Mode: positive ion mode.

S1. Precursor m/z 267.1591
81.0695	57 (C6H9+)
93.0696	38 (C7H9+)
95.0852	46 (C7H11+)
105.0696	60 (C8H9+)
107.0853	55 (C8H11+)
109.0645	58 (C7H9O+)
111.0438	47 (C6H7O2+)
119.0853	84 (C9H11+)
121.1009	52 (C9H13+)
123.0801	64 (C8H11O+)
133.1009	63 (C10H13+)
147.0800	75 (C10H11O+)
147.1165	34 (C11H15+)
161.0958	45 (C11H13O+)
161.1322	33 (C12H17+)
165.0907	38 (C10H13O2+)
169.0856	33 (C9H13O3+)
175.0751	50
189.0907	45 (C12H13O2+)
189.1271	37 (C13H17O+)
193.0855	40 (C11H13O3+)
193.1009	37
207.1013	92 (C12H15O3+)
207.1165	66
207.1376	100 (C13H19O2+)
221.1322	47
221.1533	42 (C14H21O2+)
225.0907	32
225.1272	38
231.1374	36 (C15H19O2+)
235.1325	93 (C14H19O3+)
235.1518	73
239.1063	43
239.1427	41
249.1482	51 (C15H21O3+)
267.1584	56 (C15H23O4+ (precursor))
Ion formula C15H23O4+; adduct and structure open. Retention time: 8.5 min.

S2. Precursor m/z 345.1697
81.0695	10 (C6H9+)
107.0851	11 (C8H11+)
119.0848	11 (C9H11+)
121.1006	11 (C9H13+)
145.1006	10 (C11H13+)
169.1004	11 (C13H13+)
171.1161	10 (C13H15+)
173.0955	12 (C12H13O+)
183.1161	14 (C14H15+)
197.0954	11 (C14H13O+)
197.1317	16 (C15H17+)
211.1109	16 (C15H15O+)
211.1474	13 (C16H19+)
225.0901	16 (C15H13O2+)
225.1264	22 (C16H17O+)
229.1214	11 (C15H17O2+)
239.1058	15 (C16H15O2+)
239.1421	14 (C17H19O+)
243.1006	11 (C15H15O3+)
243.1369	15 (C16H19O2+)
253.1213	21 (C17H17O2+)
257.1162	12 (C16H17O3+)
257.1525	16 (C17H21O2+)
267.1370	21 (C18H19O2+)
271.1319	21 (C17H19O3+)
271.1683	11 (C18H23O2+)
285.1109	23 (C17H17O4+)
285.1475	39 (C18H21O3+)
285.1841	13
299.1630	20 (C19H23O3+)
313.1057	11
313.1421	26 (C19H21O4+)
313.1786	11
327.1578	22 (C20H23O4+)
327.1945	14
345.1683	100 (C20H25O5+ (precursor))
Ion formula C20H25O5+; adduct and structure open. Retention time: 8.5 min.

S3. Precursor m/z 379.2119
109.0645	33 (C7H9O+)
119.0852	40 (C9H11+)
149.0594	100 (C9H9O2+)
173.0958	32 (C12H13O+)
185.0957	32 (C13H13O+)
191.0700	54 (C11H11O3+)
199.1114	40 (C14H15O+)
203.1063	59 (C13H15O2+)
213.0905	32
217.1220	38 (C14H17O2+)
221.1169	41 (C13H17O3+)
227.1063	66
231.1013	38 (C14H15O3+)
241.1220	35
245.1168	45 (C15H17O3+)
255.1013	61
259.1325	50 (C16H19O3+)
263.1275	32 (C15H19O4+)
269.1169	38
269.1532	38 (C18H21O2+)
273.1117	75
273.1481	31 (C17H21O3+)
287.1274	92
287.1639	38 (C18H23O3+)
295.1537	32 (C16H23O5+)
301.1430	55 (C18H21O4+)
305.1380	51 (C17H21O5+)
311.1638	38 (C20H23O3+)
319.1535	56 (C18H23O5+)
329.1382	36
329.1743	43 (C20H25O4+)
333.1693	31 (C19H25O5+)
343.1901	32 (C21H27O4+)
347.1485	54
361.2007	98 (C21H29O5+)
379.2111	80 (C21H31O6+ (precursor))
C21H31O6+; most likely C21H30O6 as [M+H]+. No structure assigned. Retention time: 8.4 min.

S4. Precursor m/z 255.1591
67.0539	30 (C5H7+)
69.0695	30 (C5H9+)
81.0695	49 (C6H9+)
83.0487	54 (C5H7O+)
93.0695	47 (C7H9+)
95.0851	49 (C7H11+)
107.0851	52 (C8H11+)
111.0436	100 (C6H7O2+)
121.0643	25 (C8H9O+)
121.1007	48 (C9H13+)
135.0799	47 (C9H11O+)
157.1008	27 (C12H13+)
159.1164	27 (C12H15+)
163.0749	27
163.1477	27 (C12H19+)
167.0850	32 (C13H11+)
171.1162	26 (C13H15+)
177.1268	30 (C12H17O+)
181.1006	45
181.1581	89 (C12H21O+)
185.0955	26 (C13H13O+)
195.0799	38
195.1009	31 (C11H15O3+)
195.1163	85
197.0955	25
199.1113	32
205.1217	30 (C13H17O2+)
209.1319	54
209.1531	37 (C13H21O2+)
213.0904	39
213.1266	35
227.1059	42
227.1423	43
237.1266	27
237.1479	40 (C14H21O3+)
255.1587	27 (C14H23O4+ (precursor))
Ion formula C14H23O4+; adduct and structure open. Retention time: 8.4 min.

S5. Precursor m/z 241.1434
55.0177	14 (C3H3O+)
67.0540	13 (C5H7+)
69.0696	6 (C5H9+)
71.0489	8 (C4H7O+)
79.0540	13 (C6H7+)
81.0696	12 (C6H9+)
83.0488	13 (C5H7O+)
85.0645	5 (C5H9O+)
91.0540	7 (C7H7+)
93.0697	14 (C7H9+)
95.0853	17 (C7H11+)
97.0645	33 (C6H9O+)
105.0696	5 (C8H9+)
107.0489	6 (C7H7O+)
107.0853	9 (C8H11+)
113.0595	15 (C6H9O2+)
119.0853	8 (C9H11+)
121.1009	27 (C9H13+)
125.0594	42 (C7H9O2+)
131.0853	11 (C10H11+)
135.1165	16 (C10H15+)
139.1114	100 (C9H15O+)
145.1009	27 (C11H13+)
147.1166	5 (C11H15+)
149.0959	13 (C10H13O+)
153.1271	7 (C10H17O+)
163.1115	53 (C11H15O+)
167.1063	43 (C10H15O2+)
173.0957	9 (C12H13O+)
181.1008	6
181.1219	25 (C11H17O2+)
191.1063	51 (C12H15O2+)
199.1113	5
209.1168	64 (C12H17O3+)
213.1270	5
227.1273	38 (C12H19O4+)
Ion formula C13H21O4+; adduct and structure open. Retention time: 8.5 min.

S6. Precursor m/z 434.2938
69.0695	11 (C5H9+)
81.0695	13 (C6H9+)
83.0851	8 (C6H11+)
93.0695	7 (C7H9+)
95.0851	14 (C7H11+)
102.0544	9 (C4H8NO2+)
107.0851	8 (C8H11+)
109.0645	8 (C7H9O+)
109.1007	9 (C8H13+)
119.0851	12 (C9H11+)
121.1007	8 (C9H13+)
123.0801	7 (C8H11O+)
123.1164	8 (C9H15+)
133.1008	11 (C10H13+)
134.0266	36 (C4H8NO2S+)
135.1163	7 (C10H15+)
136.0422	10 (C4H10NO2S+)
137.0592	9 (C8H9O2+)
137.0957	7 (C9H13O+)
217.1946	16 (C16H25+)
235.2052	16 (C16H27O+)
279.1378	8
297.1479	7
299.2573	16 (C18H35O3+)
339.1589	8
357.1691	9
371.1852	8
385.1638	12
399.1796	13
399.2157	8
402.1581	8
402.1926	13
402.2667	100 (C21H40NO4S+)
403.1744	9
417.1898	18
434.2917	11 (C22H44NO5S+ (precursor))
C22H44NO5S+; most likely C22H43NO5S as [M+H]+. No structure assigned. Class: Carboxylic acids and derivatives. Retention time: 8.5 min.

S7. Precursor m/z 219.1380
55.0178	9 (C3H3O+)
79.0540	12 (C6H7+)
81.0697	13 (C6H9+)
91.0540	26 (C7H7+)
93.0697	14 (C7H9+)
95.0853	10 (C7H11+)
105.0697	30 (C8H9+)
107.0853	15 (C8H11+)
117.0696	32 (C9H9+)
119.0853	22 (C9H11+)
121.0645	15 (C8H9O+)
121.1009	14 (C9H13+)
129.0697	14 (C10H9+)
131.0853	76 (C10H11+)
133.1009	17 (C10H13+)
135.0802	16 (C9H11O+)
141.0695	9 (C11H9+)
145.0646	27 (C10H9O+)
145.1009	59 (C11H13+)
149.0959	19 (C10H13O+)
155.0852	14 (C12H11+)
157.1009	12 (C12H13+)
159.0802	76 (C11H11O+)
159.1166	100 (C12H15+)
161.0959	16 (C11H13O+)
163.0751	13 (C10H11O2+)
163.1115	11 (C11H15O+)
173.0958	36 (C12H13O+)
173.1321	27 (C13H17+)
177.0543	23
177.0907	21 (C11H13O2+)
187.0749	14
191.1063	21 (C12H15O2+)
201.0906	22
201.1270	16 (C14H17O+)
219.1375	93 (C14H19O2+ (precursor))
Ion formula C14H19O2+; adduct and structure open. Retention time: 8.4 min.

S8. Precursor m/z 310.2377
67.0541	2
69.0697	6 (C5H9+)
79.0540	2
81.0697	5 (C6H9+)
83.0852	2
84.0441	3 (C4H6NO+)
93.0697	4 (C7H9+)
95.0853	7 (C7H11+)
97.0647	2
98.0598	5 (C5H8NO+)
98.0961	2
99.0802	5 (C6H11O+)
107.0853	3 (C8H11+)
112.1118	3 (C7H14N+)
121.0645	1
123.0802	6 (C8H11O+)
135.1166	3 (C10H15+)
140.1068	39 (C8H14NO+)
141.0907	3 (C8H13O2+)
149.0595	2
153.1271	1
158.1174	56 (C8H16NO2+)
190.1224	5
218.1171	2
219.1012	1
250.1433	2
251.1061	2
292.1630	1
293.1729	1
310.2371	100 (C18H32NO3+ (precursor))
Ion formula C18H32NO3+; adduct and structure open. Retention time: 8.6 min.

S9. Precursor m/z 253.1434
57.0333	46 (C3H5O+)
67.0539	21 (C5H7+)
69.0695	22 (C5H9+)
81.0695	36 (C6H9+)
93.0695	34 (C7H9+)
95.0851	34 (C7H11+)
105.0695	33 (C8H9+)
107.0852	35 (C8H11+)
111.0437	33 (C6H7O2+)
119.0851	46 (C9H11+)
121.1008	23 (C9H13+)
123.0437	100 (C7H7O2+)
123.0801	22 (C8H11O+)
133.0645	23 (C9H9O+)
133.1008	37 (C10H13+)
135.0800	29 (C9H11O+)
135.1165	33 (C10H15+)
137.0593	22 (C8H9O2+)
147.0801	27 (C10H11O+)
147.1164	35 (C11H15+)
149.0957	31 (C10H13O+)
151.0750	21 (C9H11O2+)
161.0958	23 (C11H13O+)
161.1322	22 (C12H17+)
175.1114	31 (C12H15O+)
177.1269	54 (C12H17O+)
189.1270	22 (C13H17O+)
193.0856	36 (C11H13O3+)
193.1008	25
193.1219	50 (C12H17O2+)
211.1114	21
221.1169	68 (C13H17O3+)
225.1270	25
225.1844	35
235.1325	23 (C14H19O3+)
253.1431	40 (C14H21O4+ (precursor))
Ion formula C14H21O4+; adduct and structure open. Retention time: 8.3 min.

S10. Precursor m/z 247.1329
67.0541	6 (C5H7+)
79.0540	8 (C6H7+)
81.0697	7 (C6H9+)
91.0541	9 (C7H7+)
93.0697	9 (C7H9+)
95.0853	12 (C7H11+)
105.0697	9 (C8H9+)
107.0854	8 (C8H11+)
117.0697	8 (C9H9+)
119.0854	8 (C9H11+)
124.0868	6
125.0595	16 (C7H9O2+)
131.0854	17 (C10H11+)
135.0803	7 (C9H11O+)
141.0697	6 (C11H9+)
145.0647	8 (C10H9O+)
145.1010	18 (C11H13+)
149.0595	100 (C9H9O2+)
155.0854	8 (C12H11+)
159.0803	15 (C11H11O+)
159.1167	19 (C12H15+)
163.0752	10 (C10H11O2+)
169.1010	8 (C13H13+)
173.0595	7 (C11H9O2+)
173.0959	19 (C12H13O+)
173.1323	13 (C13H17+)
183.1167	9 (C14H15+)
187.0751	18 (C12H11O2+)
187.1116	28 (C13H15O+)
187.1479	9
201.1272	17 (C14H17O+)
205.1222	9 (C13H17O2+)
215.1065	7 (C14H15O2+)
219.1378	17 (C14H19O2+)
229.1221	20 (C15H17O2+)
247.1326	78 (C15H19O3+ (precursor))
Ion formula C15H19O3+; adduct and structure open. Retention time: 8.5 min.

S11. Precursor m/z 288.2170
57.0697	8 (C4H9+)
67.0539	11 (C5H7+)
70.0649	6
81.0696	20 (C6H9+)
83.0852	15 (C6H11+)
88.0754	12
93.0696	13 (C7H9+)
95.0852	25 (C7H11+)
97.0645	15 (C6H9O+)
105.0696	5 (C8H9+)
106.0860	21
107.0853	6 (C8H11+)
109.0645	8 (C7H9O+)
109.1009	17 (C8H13+)
111.0802	23 (C7H11O+)
119.0852	11 (C9H11+)
121.1009	8 (C9H13+)
133.1008	7 (C10H13+)
135.1165	19 (C10H15+)
139.0752	7 (C8H11O2+)
145.1009	5 (C11H13+)
147.1166	8 (C11H15+)
157.0857	6 (C8H13O3+)
161.1324	7 (C12H17+)
175.0962	8 (C8H15O4+)
175.1479	100 (C13H19+)
177.1635	7 (C13H21+)
179.1429	10 (C12H19O+)
189.1120	16 (C9H17O4+)
193.1585	27 (C13H21O+)
203.1430	6 (C14H19O+)
221.1533	25 (C14H21O2+)
228.1105	6
228.1381	25
239.1640	34 (C14H23O3+)
270.2790	6
Ion formula C15H30NO4+; adduct and structure open. Retention time: 8.4 min.

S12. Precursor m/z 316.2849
70.0647	14 (C4H8N+)
71.0851	28 (C5H11+)
85.1007	18 (C6H13+)
88.0753	47 (C4H10NO+)
102.0909	4 (C5H12NO+)
106.0858	100 (C4H12NO2+)
249.1479	5
256.2629	6 (C16H34NO+)
267.1585	12
298.3102	3
316.2849	20 (C18H38NO3+ (precursor))
Ion formula C18H38NO3+; adduct and structure open. Retention time: 8.4 min.
Candidates for C18H37NO3 [M+H]+, with the chance of each: 0.25 N,N-bis(2-hydroxyethyl)tetradecanamide, CCCCCCCCCCCCCC(=O)N(CCO)CCO | 0.75 none of these

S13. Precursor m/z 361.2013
109.0645	17 (C7H9O+)
119.0852	15 (C9H11+)
133.1009	16 (C10H13+)
135.0801	19 (C9H11O+)
145.1008	15 (C11H13+)
149.0594	15 (C9H9O2+)
157.1008	17 (C12H13+)
161.0958	16 (C11H13O+)
173.0958	17 (C12H13O+)
185.0957	15 (C13H13O+)
199.1113	20 (C14H15O+)
201.0908	15 (C13H13O2+)
213.1270	23 (C15H17O+)
223.1113	17
227.1062	34 (C15H15O2+)
227.1426	17 (C16H19O+)
241.1219	32 (C16H17O2+)
241.1581	17 (C17H21O+)
255.1013	19
255.1375	31 (C17H19O2+)
259.1324	16 (C16H19O3+)
269.1169	26
269.1532	27 (C18H21O2+)
283.1324	34 (C18H19O3+)
283.1689	27 (C19H23O2+)
287.1273	22 (C17H19O4+)
287.1637	24 (C18H23O3+)
301.1430	46 (C18H21O4+)
301.1794	23 (C19H25O3+)
315.1584	22 (C19H23O4+)
315.1952	16 (C20H27O3+)
329.1379	33
329.1743	40 (C20H25O4+)
343.1533	28
343.1902	25 (C21H27O4+)
361.2004	100 (C21H29O5+ (precursor))
Ion formula C21H29O5+; adduct and structure open. Retention time: 8.4 min.

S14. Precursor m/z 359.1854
99.0437	25 (C5H7O2+)
109.0645	11 (C7H9O+)
157.1010	11 (C12H13+)
159.0802	10 (C11H11O+)
173.0957	10 (C12H13O+)
183.1166	9 (C14H15+)
197.0957	12 (C14H13O+)
199.1114	9 (C14H15O+)
211.1113	14 (C15H15O+)
215.1064	10 (C14H15O2+)
225.0907	12 (C15H13O2+)
225.1269	15 (C16H17O+)
239.1062	18 (C16H15O2+)
239.1426	15 (C17H19O+)
243.1378	10 (C16H19O2+)
253.1219	14 (C17H17O2+)
253.1583	11 (C18H21O+)
257.1169	10 (C16H17O3+)
267.1013	12
267.1378	13 (C18H19O2+)
271.1325	13 (C17H19O3+)
271.1690	10 (C18H23O2+)
281.1167	12 (C18H17O3+)
281.1534	19 (C19H21O2+)
285.1115	12 (C17H17O4+)
285.1482	20 (C18H21O3+)
299.1273	28 (C18H19O4+)
299.1640	30 (C19H23O3+)
309.1485	10 (C20H21O3+)
313.1429	12 (C19H21O4+)
313.1794	17 (C20H25O3+)
327.1225	15
327.1589	25 (C20H23O4+)
341.1379	11
341.1745	20 (C21H25O4+)
359.1848	100 (C21H27O5+ (precursor))
Ion formula C21H27O5+; adduct and structure open. Retention time: 8.4 min.

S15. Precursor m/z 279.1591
67.0540	4
81.0695	5 (C6H9+)
93.0696	4
95.0852	12 (C7H11+)
97.0644	4 (C6H9O+)
105.0696	5 (C8H9+)
107.0489	5 (C7H7O+)
107.0853	4 (C8H11+)
109.0645	4 (C7H9O+)
119.0852	4 (C9H11+)
121.0645	5 (C8H9O+)
125.0594	13 (C7H9O2+)
131.0853	7 (C10H11+)
135.0801	5 (C9H11O+)
137.0594	4 (C8H9O2+)
139.0751	4
145.1009	6 (C11H13+)
149.0594	100 (C9H9O2+)
151.0751	5 (C9H11O2+)
159.0802	6 (C11H11O+)
159.1166	6 (C12H15+)
163.0751	8 (C10H11O2+)
173.0957	5 (C12H13O+)
173.1322	4 (C13H17+)
177.0907	4
183.1165	6 (C14H15+)
187.1113	4
191.1063	4 (C12H15O2+)
201.1271	12 (C14H17O+)
205.1220	6 (C13H17O2+)
219.1013	7 (C13H15O3+)
219.1376	19 (C14H19O2+)
229.1219	13 (C15H17O2+)
247.1326	83 (C15H19O3+)
265.1431	10 (C15H21O4+)
279.1586	24 (C16H23O4+ (precursor))
Ion formula C16H23O4+; adduct and structure open. Retention time: 8.5 min.

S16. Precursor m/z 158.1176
55.0541	15 (C4H7+)
57.0697	2 (C4H9+)
67.0539	4 (C5H7+)
69.0696	3 (C5H9+)
71.0125	1 (C3H3O2+)
71.0852	5 (C5H11+)
72.0804	1
79.0539	2 (C6H7+)
81.0695	34 (C6H9+)
83.0488	1
84.0441	3 (C4H6NO+)
93.0696	2 (C7H9+)
95.0852	20 (C7H11+)
97.1008	3 (C7H13+)
98.0597	6 (C5H8NO+)
98.0961	9 (C6H12N+)
99.0801	4 (C6H11O+)
102.0909	2 (C5H12NO+)
112.1119	1
116.1066	1
123.0801	4 (C8H11O+)
129.0697	1
130.0729	2
140.1067	19 (C8H14NO+)
141.0907	3 (C8H13O2+)
143.0807	2
143.0855	1
158.1174	100 (C8H16NO2+ (precursor))
Ion formula C8H16NO2+; adduct and structure open. Retention time: 8.5 min.

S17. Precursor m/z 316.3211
70.0648	4
71.0852	8 (C5H11+)
85.1008	5 (C6H13+)
88.0753	12
106.0859	31
165.0906	1
316.3206	100 (C19H42NO2+ (precursor))
Ion formula C19H42NO2+; adduct and structure open. Retention time: 8.3 min.

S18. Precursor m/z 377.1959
81.0696	17 (C6H9+)
95.0852	18 (C7H11+)
109.0645	17 (C7H9O+)
157.1010	18 (C12H13+)
197.0959	18 (C14H13O+)
201.0908	19 (C13H13O2+)
211.1114	18 (C15H15O+)
215.1064	21 (C14H15O2+)
225.1271	20 (C16H17O+)
229.1221	25 (C15H17O2+)
239.1064	23
239.1426	20 (C17H19O+)
243.1014	18 (C15H15O3+)
243.1377	22 (C16H19O2+)
257.1169	28 (C16H17O3+)
257.1534	25 (C17H21O2+)
267.1014	20
267.1378	20 (C18H19O2+)
271.1327	30 (C17H19O3+)
271.1690	20 (C18H23O2+)
281.1534	17 (C19H21O2+)
285.1118	29
285.1483	29 (C18H21O3+)
299.1277	27 (C18H19O4+)
299.1640	41 (C19H23O3+)
303.1223	18 (C17H19O5+)
303.1588	20 (C18H23O4+)
313.1430	17 (C19H21O4+)
317.1380	35 (C18H21O5+)
317.1743	28 (C19H25O4+)
327.1589	28 (C20H23O4+)
331.1901	19 (C20H27O4+)
345.1328	29
345.1695	45 (C20H25O5+)
359.1851	36 (C21H27O5+)
377.1953	100 (C21H29O6+ (precursor))
C21H29O6+; most likely C21H28O6 as [M+H]+. No structure assigned. Retention time: 8.5 min.

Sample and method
MS platform: Orbitrap Fusion Lumos
Material: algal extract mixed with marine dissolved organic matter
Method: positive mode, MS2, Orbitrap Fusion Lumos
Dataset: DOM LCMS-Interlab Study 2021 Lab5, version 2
